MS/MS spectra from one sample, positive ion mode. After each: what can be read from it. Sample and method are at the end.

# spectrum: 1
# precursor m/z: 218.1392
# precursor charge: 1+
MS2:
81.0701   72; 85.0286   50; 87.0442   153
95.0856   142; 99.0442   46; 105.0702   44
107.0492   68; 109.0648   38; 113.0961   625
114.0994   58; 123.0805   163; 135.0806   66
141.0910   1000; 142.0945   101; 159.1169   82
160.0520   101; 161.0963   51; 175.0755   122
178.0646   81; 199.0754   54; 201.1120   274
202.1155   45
Likely formula C10H16O4 ([M+NH4]+, ion C10H20NO4+). It comes off at 2.6 min.
Assigned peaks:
  81.0701 C6H9+
  85.0286 C4H5O2+
  87.0442 C4H7O2+
  95.0856 C7H11+
  99.0442 C5H7O2+
  105.0702 C8H9+
  107.0492 C7H7O+
  113.0961 C7H13O+
  123.0805 C8H11O+
  135.0806 C9H11O+
  141.0910 C8H13O2+
  201.1120 C10H17O4+

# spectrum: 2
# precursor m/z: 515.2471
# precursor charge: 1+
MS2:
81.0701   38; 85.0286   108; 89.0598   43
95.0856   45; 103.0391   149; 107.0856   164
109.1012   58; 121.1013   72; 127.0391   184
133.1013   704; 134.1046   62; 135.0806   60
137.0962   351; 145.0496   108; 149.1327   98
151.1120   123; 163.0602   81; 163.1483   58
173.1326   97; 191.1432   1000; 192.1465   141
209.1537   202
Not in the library, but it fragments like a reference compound (CC1=C(C=CC(C)OC2OC(CO)C(O)C(O)C2OC2OCC(O)(CO)C2O)C(C)(C)CC(=O)C1) offset by +12.0000 = +C. That gives C25H38O11 ([M+H]+). Treat the relationship as a lead only. It comes off at 2.5 min.
Assigned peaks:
  81.0701 C6H9+
  85.0286 C4H5O2+
  95.0856 C7H11+
  107.0856 C8H11+
  109.1012 C8H13+
  121.1013 C9H13+
  133.1013 C10H13+
  135.0806 C9H11O+
  137.0962 C9H13O+
  145.0496 C6H9O4+
  149.1327 C11H17+
  151.1120 C10H15O+
  163.1483 C12H19+
  173.1326 C13H17+
  191.1432 C13H19O+
  209.1537 C13H21O2+

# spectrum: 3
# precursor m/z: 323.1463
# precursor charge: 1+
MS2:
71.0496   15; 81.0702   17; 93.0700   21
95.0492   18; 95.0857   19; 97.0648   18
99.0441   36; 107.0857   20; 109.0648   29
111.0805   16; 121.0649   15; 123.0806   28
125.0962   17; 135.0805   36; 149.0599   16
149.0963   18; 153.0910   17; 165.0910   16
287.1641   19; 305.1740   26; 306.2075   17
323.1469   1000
The ion is C15H24NaO6+. Another ion of the same compound would help confirm this. It comes off at 2.5 min.
Assigned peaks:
  71.0496 C4H7O+
  81.0702 C6H9+
  93.0700 C7H9+
  95.0492 C6H7O+
  95.0857 C7H11+
  97.0648 C6H9O+
  99.0441 C5H7O2+
  107.0857 C8H11+
  109.0648 C7H9O+
  111.0805 C7H11O+
  121.0649 C8H9O+
  123.0806 C8H11O+
  125.0962 C8H13O+
  135.0805 C9H11O+
  149.0599 C9H9O2+
  149.0963 C10H13O+
  153.0910 C9H13O2+
  165.0910 C10H13O2+
  323.1469 precursor

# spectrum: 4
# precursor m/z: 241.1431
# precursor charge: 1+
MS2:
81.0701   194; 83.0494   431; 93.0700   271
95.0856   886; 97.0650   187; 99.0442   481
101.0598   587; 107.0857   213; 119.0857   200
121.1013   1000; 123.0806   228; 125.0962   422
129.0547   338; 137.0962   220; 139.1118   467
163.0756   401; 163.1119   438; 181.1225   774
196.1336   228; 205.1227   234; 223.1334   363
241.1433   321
The ion is C13H21O4+. It comes off at 2.5 min.
Assigned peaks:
  81.0701 C6H9+
  83.0494 C5H7O+
  93.0700 C7H9+
  95.0856 C7H11+
  97.0650 C6H9O+
  99.0442 C5H7O2+
  101.0598 C5H9O2+
  107.0857 C8H11+
  119.0857 C9H11+
  121.1013 C9H13+
  123.0806 C8H11O+
  125.0962 C8H13O+
  129.0547 C6H9O3+
  137.0962 C9H13O+
  139.1118 C9H15O+
  163.0756 C10H11O2+
  163.1119 C11H15O+
  181.1225 C11H17O2+
  205.1227 C13H17O2+
  223.1334 C13H19O3+
  241.1433 precursor

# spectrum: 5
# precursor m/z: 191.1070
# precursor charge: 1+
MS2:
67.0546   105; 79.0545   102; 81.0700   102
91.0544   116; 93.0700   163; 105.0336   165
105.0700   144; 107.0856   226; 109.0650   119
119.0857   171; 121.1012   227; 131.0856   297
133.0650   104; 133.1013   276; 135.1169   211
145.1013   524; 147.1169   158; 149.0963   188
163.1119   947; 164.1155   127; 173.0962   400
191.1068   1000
The ion is C12H15O2+. It comes off at 2.5 min.
Assigned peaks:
  67.0546 C5H7+
  79.0545 C6H7+
  81.0700 C6H9+
  91.0544 C7H7+
  93.0700 C7H9+
  105.0336 C7H5O+
  105.0700 C8H9+
  107.0856 C8H11+
  109.0650 C7H9O+
  119.0857 C9H11+
  121.1012 C9H13+
  131.0856 C10H11+
  133.0650 C9H9O+
  133.1013 C10H13+
  135.1169 C10H15+
  145.1013 C11H13+
  147.1169 C11H15+
  149.0963 C10H13O+
  163.1119 C11H15O+
  173.0962 C12H13O+
  191.1068 precursor

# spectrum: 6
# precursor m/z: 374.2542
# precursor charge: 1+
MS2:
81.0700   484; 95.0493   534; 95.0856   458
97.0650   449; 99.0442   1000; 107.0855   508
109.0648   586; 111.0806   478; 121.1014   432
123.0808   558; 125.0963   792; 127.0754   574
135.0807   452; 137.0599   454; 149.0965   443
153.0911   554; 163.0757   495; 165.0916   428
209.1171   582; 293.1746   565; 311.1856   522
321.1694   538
Likely formula C19H32O6 ([M+NH4]+, ion C19H36NO6+). It comes off at 2.4 min.
Assigned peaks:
  81.0700 C6H9+
  95.0493 C6H7O+
  95.0856 C7H11+
  97.0650 C6H9O+
  99.0442 C5H7O2+
  107.0855 C8H11+
  109.0648 C7H9O+
  111.0806 C7H11O+
  121.1014 C9H13+
  123.0808 C8H11O+
  125.0963 C8H13O+
  127.0754 C7H11O2+
  135.0807 C9H11O+
  137.0599 C8H9O2+
  149.0965 C10H13O+
  153.0911 C9H13O2+
  163.0757 C10H11O2+
  165.0916 C10H13O2+
  293.1746 C17H25O4+
  311.1856 C17H27O5+

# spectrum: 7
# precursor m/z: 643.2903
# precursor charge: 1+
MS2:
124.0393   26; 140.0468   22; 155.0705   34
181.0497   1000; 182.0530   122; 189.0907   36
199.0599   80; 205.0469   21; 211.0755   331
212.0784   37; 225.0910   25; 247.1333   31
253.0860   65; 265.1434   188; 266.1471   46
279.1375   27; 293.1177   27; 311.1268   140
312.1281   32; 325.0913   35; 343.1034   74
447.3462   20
No annotation. It comes off at 2.4 min.

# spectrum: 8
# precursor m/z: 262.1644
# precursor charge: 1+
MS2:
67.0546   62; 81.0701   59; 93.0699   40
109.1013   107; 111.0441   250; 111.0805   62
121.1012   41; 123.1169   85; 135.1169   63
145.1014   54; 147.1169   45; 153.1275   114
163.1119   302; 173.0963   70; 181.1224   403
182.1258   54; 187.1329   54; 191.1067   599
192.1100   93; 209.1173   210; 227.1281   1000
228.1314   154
Likely formula C12H20O5 ([M+NH4]+, ion C12H24NO5+). It comes off at 2.5 min.
Structure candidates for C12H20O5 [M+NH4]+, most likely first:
  4-Oxododecanedioic acid, O=C(O)CCCCCCCC(=O)CCC(=O)O: 0.30
  6-Oxododecanedioic acid, O=C(O)CCCCCC(=O)CCCCC(=O)O: 0.04
  none of these: 0.66
Assigned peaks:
  67.0546 C5H7+
  81.0701 C6H9+
  93.0699 C7H9+
  109.1013 C8H13+
  111.0441 C6H7O2+
  111.0805 C7H11O+
  121.1012 C9H13+
  123.1169 C9H15+
  135.1169 C10H15+
  145.1014 C11H13+
  147.1169 C11H15+
  153.1275 C10H17O+
  163.1119 C11H15O+
  173.0963 C12H13O+
  181.1224 C11H17O2+
  187.1329 C10H19O3+
  191.1067 C12H15O2+
  209.1173 C12H17O3+
  227.1281 C12H19O4+

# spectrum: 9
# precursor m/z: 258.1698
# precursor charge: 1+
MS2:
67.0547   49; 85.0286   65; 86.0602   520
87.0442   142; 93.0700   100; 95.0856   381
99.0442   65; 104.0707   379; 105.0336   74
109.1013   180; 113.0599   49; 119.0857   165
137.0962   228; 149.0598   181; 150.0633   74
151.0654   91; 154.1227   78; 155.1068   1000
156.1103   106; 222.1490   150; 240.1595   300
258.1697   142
Likely formula C13H23NO4 ([M+H]+, ion C13H24NO4+). It comes off at 2.6 min.
Assigned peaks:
  67.0547 C5H7+
  85.0286 C4H5O2+
  86.0602 C4H8NO+
  87.0442 C4H7O2+
  93.0700 C7H9+
  95.0856 C7H11+
  99.0442 C5H7O2+
  104.0707 C4H10NO2+
  105.0336 C7H5O+
  109.1013 C8H13+
  113.0599 C6H9O2+
  119.0857 C9H11+
  137.0962 C9H13O+
  154.1227 C9H16NO+
  155.1068 C9H15O2+
  222.1490 C13H20NO2+
  240.1595 C13H22NO3+
  258.1697 precursor

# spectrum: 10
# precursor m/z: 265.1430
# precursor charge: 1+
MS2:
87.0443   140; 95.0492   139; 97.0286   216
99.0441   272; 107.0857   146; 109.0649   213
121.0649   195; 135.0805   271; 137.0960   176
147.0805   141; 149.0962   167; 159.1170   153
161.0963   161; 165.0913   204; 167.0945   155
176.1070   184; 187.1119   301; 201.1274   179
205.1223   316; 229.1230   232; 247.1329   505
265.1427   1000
The ion is C15H21O4+. It comes off at 2.6 min.
Assigned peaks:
  87.0443 C4H7O2+
  95.0492 C6H7O+
  97.0286 C5H5O2+
  99.0441 C5H7O2+
  107.0857 C8H11+
  109.0649 C7H9O+
  121.0649 C8H9O+
  135.0805 C9H11O+
  137.0960 C9H13O+
  147.0805 C10H11O+
  149.0962 C10H13O+
  159.1170 C12H15+
  161.0963 C11H13O+
  165.0913 C10H13O2+
  187.1119 C13H15O+
  201.1274 C14H17O+
  205.1223 C13H17O2+
  229.1230 C15H17O2+
  247.1329 C15H19O3+
  265.1427 precursor

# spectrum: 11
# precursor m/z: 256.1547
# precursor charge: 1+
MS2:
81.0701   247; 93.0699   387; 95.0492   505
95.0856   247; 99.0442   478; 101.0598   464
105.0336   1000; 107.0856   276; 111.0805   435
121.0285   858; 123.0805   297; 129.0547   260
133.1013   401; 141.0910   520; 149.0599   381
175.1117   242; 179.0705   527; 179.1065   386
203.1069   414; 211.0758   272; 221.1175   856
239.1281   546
The ion is C13H22NO4+. It comes off at 2.5 min.
Assigned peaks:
  81.0701 C6H9+
  93.0699 C7H9+
  95.0492 C6H7O+
  95.0856 C7H11+
  99.0442 C5H7O2+
  101.0598 C5H9O2+
  105.0336 C7H5O+
  107.0856 C8H11+
  111.0805 C7H11O+
  121.0285 C7H5O2+
  123.0805 C8H11O+
  129.0547 C6H9O3+
  133.1013 C10H13+
  141.0910 C8H13O2+
  175.1117 C12H15O+
  179.0705 C10H11O3+
  179.1065 C11H15O2+
  203.1069 C13H15O2+
  221.1175 C13H17O3+
  239.1281 C13H19O4+

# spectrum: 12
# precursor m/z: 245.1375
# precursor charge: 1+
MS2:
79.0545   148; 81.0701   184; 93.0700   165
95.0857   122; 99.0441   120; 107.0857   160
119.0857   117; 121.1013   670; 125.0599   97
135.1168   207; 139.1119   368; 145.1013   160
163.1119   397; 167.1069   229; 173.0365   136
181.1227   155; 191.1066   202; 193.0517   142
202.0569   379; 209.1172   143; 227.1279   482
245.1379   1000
The ion is C12H21O5+. Possibly formed in the source. It comes off at 2.4 min.
Assigned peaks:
  79.0545 C6H7+
  81.0701 C6H9+
  93.0700 C7H9+
  95.0857 C7H11+
  99.0441 C5H7O2+
  107.0857 C8H11+
  119.0857 C9H11+
  121.1013 C9H13+
  125.0599 C7H9O2+
  135.1168 C10H15+
  139.1119 C9H15O+
  145.1013 C11H13+
  163.1119 C11H15O+
  167.1069 C10H15O2+
  181.1227 C11H17O2+
  191.1066 C12H15O2+
  209.1172 C12H17O3+
  227.1279 C12H19O4+
  245.1379 precursor

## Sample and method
Source: Homo sapiens
Instrument: Q Exactive
Sample: extract: ethanol-water (9:1); method: C18 reverse phase, positive ESI, Q Exactive; material: feces
Accession: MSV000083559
